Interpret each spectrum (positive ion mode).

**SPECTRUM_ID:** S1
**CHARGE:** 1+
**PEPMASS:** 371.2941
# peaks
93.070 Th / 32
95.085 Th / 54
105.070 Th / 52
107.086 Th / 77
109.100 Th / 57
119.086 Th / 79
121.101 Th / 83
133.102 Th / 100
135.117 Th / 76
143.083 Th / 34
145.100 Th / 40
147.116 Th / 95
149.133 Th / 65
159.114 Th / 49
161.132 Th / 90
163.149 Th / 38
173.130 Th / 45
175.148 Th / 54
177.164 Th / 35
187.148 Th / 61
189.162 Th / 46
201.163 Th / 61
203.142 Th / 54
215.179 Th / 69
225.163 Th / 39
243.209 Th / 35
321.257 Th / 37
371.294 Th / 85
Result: Ion formula C25H39O2+; adduct and structure open. Class: Steroids and steroid derivatives. Eluted at 418 s.
Peak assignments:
  93.070 C7H9+
  95.085 C7H11+
  105.070 C8H9+
  107.086 C8H11+
  109.100 C8H13+
  119.086 C9H11+
  121.101 C9H13+
  133.102 C10H13+
  135.117 C10H15+
  145.100 C11H13+
  147.116 C11H15+
  149.133 C11H17+
  161.132 C12H17+
  163.149 C12H19+
  175.148 C13H19+
  177.164 C13H21+
  187.148 C14H19+
  189.162 C14H21+
  201.163 C15H21+
  203.142 C14H19O+
  215.179 C16H23+
  225.163 C17H21+
  321.257 C24H33+
  371.294 C25H39O2+ precursor

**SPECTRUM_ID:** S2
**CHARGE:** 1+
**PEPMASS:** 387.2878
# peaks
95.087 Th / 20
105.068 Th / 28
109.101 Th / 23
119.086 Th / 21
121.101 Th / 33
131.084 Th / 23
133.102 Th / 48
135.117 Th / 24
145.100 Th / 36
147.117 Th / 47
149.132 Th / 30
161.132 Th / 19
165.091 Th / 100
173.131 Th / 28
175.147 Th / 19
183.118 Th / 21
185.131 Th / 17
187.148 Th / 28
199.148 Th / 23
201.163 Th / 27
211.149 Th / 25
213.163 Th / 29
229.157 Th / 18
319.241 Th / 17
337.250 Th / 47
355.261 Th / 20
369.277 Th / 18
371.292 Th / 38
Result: Ion formula C25H39O3+; adduct and structure open. Class: Steroids and steroid derivatives. Eluted at 422 s.
Peak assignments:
  109.101 C8H13+
  119.086 C9H11+
  121.101 C9H13+
  133.102 C10H13+
  135.117 C10H15+
  145.100 C11H13+
  147.117 C11H15+
  149.132 C11H17+
  161.132 C12H17+
  165.091 C10H13O2+
  175.147 C13H19+
  185.131 C14H17+
  187.148 C14H19+
  199.148 C15H19+
  201.163 C15H21+
  211.149 C16H19+
  213.163 C16H21+
  229.157 C16H21O+
  319.241 C24H31+
  337.250 C24H33O+
  355.261 C24H35O2+
  369.277 C25H37O2+

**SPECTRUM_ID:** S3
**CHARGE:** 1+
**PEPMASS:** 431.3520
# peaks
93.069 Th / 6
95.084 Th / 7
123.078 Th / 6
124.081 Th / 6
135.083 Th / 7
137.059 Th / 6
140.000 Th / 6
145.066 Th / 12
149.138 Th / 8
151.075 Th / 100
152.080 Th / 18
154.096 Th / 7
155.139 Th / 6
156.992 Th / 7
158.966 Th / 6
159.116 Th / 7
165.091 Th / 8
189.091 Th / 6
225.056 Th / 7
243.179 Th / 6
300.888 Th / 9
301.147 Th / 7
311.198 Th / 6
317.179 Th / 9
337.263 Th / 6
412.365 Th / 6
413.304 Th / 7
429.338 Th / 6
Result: Ion formula C28H47O3+; adduct and structure open. Eluted at 468 s.
Peak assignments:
  93.069 C7H9+
  95.084 C7H11+
  137.059 C8H9O2+
  145.066 C10H9O+
  151.075 C9H11O2+
  159.116 C12H15+
  165.091 C10H13O2+
  189.091 C12H13O2+

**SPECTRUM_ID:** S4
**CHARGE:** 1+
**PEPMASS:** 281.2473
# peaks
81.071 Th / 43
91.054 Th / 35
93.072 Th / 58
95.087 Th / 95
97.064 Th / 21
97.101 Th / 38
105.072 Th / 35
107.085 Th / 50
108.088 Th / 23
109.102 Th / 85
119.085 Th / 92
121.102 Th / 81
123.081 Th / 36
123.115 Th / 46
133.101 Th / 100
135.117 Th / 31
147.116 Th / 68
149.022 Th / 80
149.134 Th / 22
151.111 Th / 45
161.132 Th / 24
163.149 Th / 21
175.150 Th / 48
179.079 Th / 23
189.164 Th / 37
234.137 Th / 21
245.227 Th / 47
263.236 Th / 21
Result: Ion formula C18H33O2+; adduct and structure open. Eluted at 483 s.
Peak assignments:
  81.071 C6H9+
  91.054 C7H7+
  95.087 C7H11+
  97.064 C6H9O+
  97.101 C7H13+
  107.085 C8H11+
  109.102 C8H13+
  119.085 C9H11+
  121.102 C9H13+
  123.081 C8H11O+
  123.115 C9H15+
  133.101 C10H13+
  135.117 C10H15+
  147.116 C11H15+
  151.111 C10H15O+
  163.149 C12H19+
  245.227 C18H29+
  263.236 C18H31O+

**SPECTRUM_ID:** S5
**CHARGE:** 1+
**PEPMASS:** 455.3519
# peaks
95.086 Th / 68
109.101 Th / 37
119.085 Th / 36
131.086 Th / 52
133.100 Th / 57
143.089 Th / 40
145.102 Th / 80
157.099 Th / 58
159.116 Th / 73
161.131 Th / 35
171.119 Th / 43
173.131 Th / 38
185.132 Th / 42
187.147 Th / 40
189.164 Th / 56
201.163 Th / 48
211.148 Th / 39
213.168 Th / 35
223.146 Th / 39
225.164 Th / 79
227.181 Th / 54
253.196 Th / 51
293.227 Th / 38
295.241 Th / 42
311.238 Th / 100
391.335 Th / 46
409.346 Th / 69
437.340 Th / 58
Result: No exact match. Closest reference: Dehydroeburicoic acid, C=C(CCC(C(=O)O)C1CCC2(C)C3=CCC4C(C)(CCC(O)C4(C)C)C3=CCC12C)C(C)C ([M+H]+ 469.3676), shifted by -14.0157 (-CH2). (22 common, 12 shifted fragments) So [M+H]+ of C30H46O3. The scaffold is a hypothesis. Eluted at 487 s.
Peak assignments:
  95.086 C7H11+
  109.101 C8H13+
  119.085 C9H11+
  131.086 C10H11+
  133.100 C10H13+
  145.102 C11H13+
  159.116 C12H15+
  173.131 C13H17+
  185.132 C14H17+
  187.147 C14H19+
  189.164 C14H21+
  201.163 C15H21+
  211.148 C16H19+
  225.164 C17H21+
  227.181 C17H23+
  253.196 C19H25+
  293.227 C22H29+
  295.241 C22H31+
  311.238 C22H31O+
  391.335 C29H43+
  409.346 C29H45O+
  437.340 C30H45O2+

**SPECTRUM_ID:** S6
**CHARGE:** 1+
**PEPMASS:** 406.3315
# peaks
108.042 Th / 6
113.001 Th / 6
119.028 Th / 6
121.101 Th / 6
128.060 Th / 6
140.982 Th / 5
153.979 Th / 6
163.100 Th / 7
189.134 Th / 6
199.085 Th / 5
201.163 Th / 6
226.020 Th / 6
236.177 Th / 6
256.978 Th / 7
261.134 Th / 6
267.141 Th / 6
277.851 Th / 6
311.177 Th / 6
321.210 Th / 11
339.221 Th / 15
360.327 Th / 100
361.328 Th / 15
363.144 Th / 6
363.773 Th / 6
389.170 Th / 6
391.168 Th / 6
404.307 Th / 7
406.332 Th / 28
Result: Ion formula C25H44NO3+; adduct and structure open. Eluted at 511 s.
Peak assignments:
  121.101 C9H13+
  201.163 C15H21+
  360.327 C24H42NO+
  406.332 C25H44NO3+ precursor

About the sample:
Source: Mus musculus
Mass spectrometer: maXis
Sample metadata: treatment stage: Treatment; material: feces; method: C18 reverse phase, positive ESI LC-MS/MS; treatment: 2FL in drinking water; time: day of treatment: d5
MassIVE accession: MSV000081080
